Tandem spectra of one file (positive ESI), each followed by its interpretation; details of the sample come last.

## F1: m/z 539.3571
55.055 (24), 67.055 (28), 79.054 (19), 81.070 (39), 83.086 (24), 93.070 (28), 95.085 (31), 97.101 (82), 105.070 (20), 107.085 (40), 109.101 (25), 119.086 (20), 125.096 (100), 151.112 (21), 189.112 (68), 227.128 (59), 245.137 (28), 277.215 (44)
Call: Tentative composition C30H51O8+. Estimated probability 0.88. Retention 5.1 min.
Peak assignments: m/z 55.055 C4H7+; m/z 67.055 C5H7+; m/z 79.054 C6H7+; m/z 81.070 C6H9+; m/z 83.086 C6H11+; m/z 93.070 C7H9+; m/z 95.085 C7H11+; m/z 97.101 C7H13+; m/z 105.070 C8H9+; m/z 107.085 C8H11+; m/z 109.101 C8H13+; m/z 119.086 C9H11+; m/z 125.096 C8H13O+; m/z 151.112 C10H15O+; m/z 189.112 C9H17O4+; m/z 227.128 C12H19O4+; m/z 245.137 C12H21O5+; m/z 277.215 C18H29O2+

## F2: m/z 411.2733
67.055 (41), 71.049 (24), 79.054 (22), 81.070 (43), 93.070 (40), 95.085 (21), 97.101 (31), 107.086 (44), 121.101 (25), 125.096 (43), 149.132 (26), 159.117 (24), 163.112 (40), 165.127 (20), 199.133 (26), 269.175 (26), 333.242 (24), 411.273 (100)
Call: Likely formula C23H38O6 ([M+H]+, ion C23H39O6+). Estimated probability 0.75. Retention 5.1 min.
Peak assignments: m/z 67.055 C5H7+; m/z 71.049 C4H7O+; m/z 79.054 C6H7+; m/z 81.070 C6H9+; m/z 93.070 C7H9+; m/z 95.085 C7H11+; m/z 97.101 C7H13+; m/z 107.086 C8H11+; m/z 121.101 C9H13+; m/z 125.096 C8H13O+; m/z 149.132 C11H17+; m/z 159.117 C12H15+; m/z 163.112 C11H15O+; m/z 165.127 C11H17O+; m/z 199.133 C11H19O3+; m/z 269.175 C15H25O4+; m/z 333.242 C21H33O3+ (loss of C2H6O3); m/z 411.273 C23H39O6+ precursor

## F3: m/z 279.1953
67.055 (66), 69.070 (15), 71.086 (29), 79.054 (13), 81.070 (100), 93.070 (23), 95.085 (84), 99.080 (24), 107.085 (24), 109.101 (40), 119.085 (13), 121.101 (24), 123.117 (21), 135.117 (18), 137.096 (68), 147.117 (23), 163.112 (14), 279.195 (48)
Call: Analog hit: FA 18:3;O | [M+H]+ | delta -16.0313 | -CH4. Likely C17H26O3, observed as [M+H]+. The link is tentative. Retention 5.4 min.
Peak assignments: m/z 67.055 C5H7+; m/z 69.070 C5H9+; m/z 71.086 C5H11+; m/z 79.054 C6H7+; m/z 81.070 C6H9+; m/z 93.070 C7H9+; m/z 95.085 C7H11+; m/z 99.080 C6H11O+; m/z 107.085 C8H11+; m/z 109.101 C8H13+; m/z 119.085 C9H11+; m/z 121.101 C9H13+; m/z 123.117 C9H15+; m/z 135.117 C10H15+; m/z 137.096 C9H13O+; m/z 147.117 C11H15+; m/z 163.112 C11H15O+; m/z 279.195 C17H27O3+ precursor

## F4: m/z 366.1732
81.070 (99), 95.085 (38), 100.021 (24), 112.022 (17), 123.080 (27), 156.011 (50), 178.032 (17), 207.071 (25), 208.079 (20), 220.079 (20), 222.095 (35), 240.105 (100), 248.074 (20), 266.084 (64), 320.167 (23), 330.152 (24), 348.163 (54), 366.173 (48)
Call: Likely formula C19H27NO4S ([M+H]+, ion C19H28NO4S+). Estimated probability 0.84. Retention 5.4 min.
Peak assignments: m/z 81.070 C6H9+; m/z 95.085 C7H11+; m/z 100.021 C4H6NS+; m/z 112.022 C5H6NS+; m/z 123.080 C8H11O+; m/z 156.011 C6H6NO2S+; m/z 178.032 C9H8NOS+; m/z 207.071 C11H13NOS+•; m/z 208.079 C11H14NOS+; m/z 220.079 C12H14NOS+; m/z 222.095 C12H16NOS+; m/z 240.105 C12H18NO2S+; m/z 248.074 C13H14NO2S+; m/z 266.084 C13H16NO3S+; m/z 320.167 C18H26NO2S+ (loss of CH2O2); m/z 330.152 C19H24NO2S+ (loss of 2 H2O); m/z 348.163 C19H26NO3S+ (loss of H2O); m/z 366.173 C19H28NO4S+ precursor

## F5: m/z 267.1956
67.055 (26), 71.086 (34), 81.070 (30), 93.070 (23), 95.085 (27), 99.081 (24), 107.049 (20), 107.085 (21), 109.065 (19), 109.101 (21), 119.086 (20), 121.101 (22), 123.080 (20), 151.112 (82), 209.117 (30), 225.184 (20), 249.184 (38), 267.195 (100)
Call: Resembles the [M+H-H2O]+ spectrum of FA 18:3;O2 (m/z 293.2111); the precursor differs by -C2H2. Ion formula C16H27O3+. The formula is firmer than the structure. Retention 5.4 min.
Peak assignments: m/z 67.055 C5H7+; m/z 71.086 C5H11+; m/z 81.070 C6H9+; m/z 93.070 C7H9+; m/z 95.085 C7H11+; m/z 99.081 C6H11O+; m/z 107.049 C7H7O+; m/z 107.085 C8H11+; m/z 109.065 C7H9O+; m/z 109.101 C8H13+; m/z 119.086 C9H11+; m/z 121.101 C9H13+; m/z 123.080 C8H11O+; m/z 151.112 C10H15O+; m/z 249.184 C16H25O2+ (loss of H2O); m/z 267.195 C16H27O3+ precursor

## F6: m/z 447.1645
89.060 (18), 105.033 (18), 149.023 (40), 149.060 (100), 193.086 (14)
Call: Composition C23H27O9+; not identified further. Class: Benzene and substituted derivatives. Estimated probability 0.96. Retention 4.9 min.
Peak assignments: m/z 89.060 C4H9O2+; m/z 105.033 C7H5O+; m/z 149.023 C8H5O3+; m/z 149.060 C9H9O2+; m/z 193.086 C11H13O3+

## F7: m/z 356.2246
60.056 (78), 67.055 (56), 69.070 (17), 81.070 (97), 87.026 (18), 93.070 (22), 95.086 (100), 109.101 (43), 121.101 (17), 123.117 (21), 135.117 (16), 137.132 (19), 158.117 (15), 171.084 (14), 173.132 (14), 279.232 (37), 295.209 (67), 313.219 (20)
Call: Composition C19H34NO3S+; not identified further. Estimated probability 0.97. Retention 5.0 min.
Peak assignments: m/z 67.055 C5H7+; m/z 69.070 C5H9+; m/z 81.070 C6H9+; m/z 87.026 C4H7S+; m/z 93.070 C7H9+; m/z 95.086 C7H11+; m/z 109.101 C8H13+; m/z 121.101 C9H13+; m/z 123.117 C9H15+; m/z 135.117 C10H15+; m/z 137.132 C10H17+; m/z 158.117 C8H16NO2+; m/z 171.084 C9H15OS+; m/z 173.132 C13H17+; m/z 279.232 C18H31O2+ (loss of CH3NOS); m/z 295.209 C18H31OS+ (loss of CH3NO2); m/z 313.219 C18H33O2S+ (loss of HNCO)

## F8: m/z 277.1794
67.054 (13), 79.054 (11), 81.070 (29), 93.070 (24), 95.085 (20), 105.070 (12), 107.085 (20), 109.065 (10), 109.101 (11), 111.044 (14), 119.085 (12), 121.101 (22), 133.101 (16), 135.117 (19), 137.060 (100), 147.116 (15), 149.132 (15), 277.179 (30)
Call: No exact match. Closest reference: 4,4a-Dimethyl-6-prop-1-en-2-yl-1,3,4,5,6,7-hexahydronaphthalen-2-one, C=C(C)C1CC=C2CC(=O)CC(C)C2(C)C1 ([M+H]+ 219.1743), shifted by +58.0055 (+C2H2O2). Likely C17H24O3, observed as [M+H]+. The scaffold is a hypothesis. Retention 5.1 min.
Peak assignments: m/z 67.054 C5H7+; m/z 79.054 C6H7+; m/z 81.070 C6H9+; m/z 93.070 C7H9+; m/z 95.085 C7H11+; m/z 105.070 C8H9+; m/z 107.085 C8H11+; m/z 109.065 C7H9O+; m/z 109.101 C8H13+; m/z 111.044 C6H7O2+; m/z 119.085 C9H11+; m/z 121.101 C9H13+; m/z 133.101 C10H13+; m/z 135.117 C10H15+; m/z 137.060 C8H9O2+; m/z 149.132 C11H17+; m/z 277.179 C17H25O3+ precursor

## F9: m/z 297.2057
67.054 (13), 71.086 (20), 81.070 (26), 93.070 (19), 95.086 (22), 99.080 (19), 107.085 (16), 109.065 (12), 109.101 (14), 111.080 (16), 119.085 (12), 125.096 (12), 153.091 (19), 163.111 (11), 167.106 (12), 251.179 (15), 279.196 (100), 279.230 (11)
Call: Likely formula C17H28O4 ([M+H]+, ion C17H29O4+). Estimated probability 0.76. Retention 5.1 min.
Peak assignments: m/z 67.054 C5H7+; m/z 71.086 C5H11+; m/z 81.070 C6H9+; m/z 93.070 C7H9+; m/z 95.086 C7H11+; m/z 99.080 C6H11O+; m/z 107.085 C8H11+; m/z 109.065 C7H9O+; m/z 109.101 C8H13+; m/z 111.080 C7H11O+; m/z 119.085 C9H11+; m/z 125.096 C8H13O+; m/z 153.091 C9H13O2+; m/z 163.111 C11H15O+; m/z 167.106 C10H15O2+; m/z 279.196 C17H27O3+ (loss of H2O)

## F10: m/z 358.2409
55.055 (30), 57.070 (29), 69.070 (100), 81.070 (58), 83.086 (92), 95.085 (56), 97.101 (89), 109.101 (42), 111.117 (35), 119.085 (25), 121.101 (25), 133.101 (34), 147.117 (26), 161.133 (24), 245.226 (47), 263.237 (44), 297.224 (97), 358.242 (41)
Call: Level 4: C19H35NO3S | [M+H]+. Retention 5.2 min.
Peak assignments: m/z 55.055 C4H7+; m/z 57.070 C4H9+; m/z 69.070 C5H9+; m/z 81.070 C6H9+; m/z 83.086 C6H11+; m/z 95.085 C7H11+; m/z 97.101 C7H13+; m/z 109.101 C8H13+; m/z 111.117 C8H15+; m/z 119.085 C9H11+; m/z 121.101 C9H13+; m/z 133.101 C10H13+; m/z 147.117 C11H15+; m/z 161.133 C12H17+; m/z 245.226 C18H29+; m/z 263.237 C18H31O+ (loss of CH5NO2S); m/z 297.224 C18H33OS+ (loss of CH3NO2); m/z 358.242 C19H36NO3S+ precursor

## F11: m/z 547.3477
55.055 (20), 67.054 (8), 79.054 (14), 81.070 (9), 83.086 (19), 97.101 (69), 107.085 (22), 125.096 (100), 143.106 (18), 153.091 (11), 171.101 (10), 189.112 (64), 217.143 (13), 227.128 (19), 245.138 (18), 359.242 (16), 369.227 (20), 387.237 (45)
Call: Likely formula C28H50O10 ([M+H]+, ion C28H51O10+). Estimated probability 0.83. Retention 5.4 min.
Peak assignments: m/z 55.055 C4H7+; m/z 67.054 C5H7+; m/z 79.054 C6H7+; m/z 81.070 C6H9+; m/z 83.086 C6H11+; m/z 97.101 C7H13+; m/z 107.085 C8H11+; m/z 125.096 C8H13O+; m/z 143.106 C8H15O2+; m/z 153.091 C9H13O2+; m/z 171.101 C9H15O3+; m/z 189.112 C9H17O4+; m/z 217.143 C11H21O4+; m/z 227.128 C12H19O4+; m/z 245.138 C12H21O5+; m/z 359.242 C19H35O6+; m/z 369.227 C20H33O6+; m/z 387.237 C20H35O7+

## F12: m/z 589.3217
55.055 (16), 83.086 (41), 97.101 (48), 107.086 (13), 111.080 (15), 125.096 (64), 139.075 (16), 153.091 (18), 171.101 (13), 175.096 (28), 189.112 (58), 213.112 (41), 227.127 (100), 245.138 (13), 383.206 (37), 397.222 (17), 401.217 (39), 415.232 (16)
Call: Composition C29H49O12+; not identified further. Class: Glycerolipids. Estimated probability 1.00. Retention 5.4 min.
Peak assignments: m/z 55.055 C4H7+; m/z 83.086 C6H11+; m/z 97.101 C7H13+; m/z 107.086 C8H11+; m/z 111.080 C7H11O+; m/z 125.096 C8H13O+; m/z 139.075 C8H11O2+; m/z 153.091 C9H13O2+; m/z 171.101 C9H15O3+; m/z 175.096 C8H15O4+; m/z 189.112 C9H17O4+; m/z 213.112 C11H17O4+; m/z 227.127 C12H19O4+; m/z 245.138 C12H21O5+; m/z 383.206 C20H31O7+; m/z 397.222 C21H33O7+; m/z 401.217 C20H33O8+; m/z 415.232 C21H35O8+

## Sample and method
Source given for the study: environmental samples
Instrument: Q Exactive
Method: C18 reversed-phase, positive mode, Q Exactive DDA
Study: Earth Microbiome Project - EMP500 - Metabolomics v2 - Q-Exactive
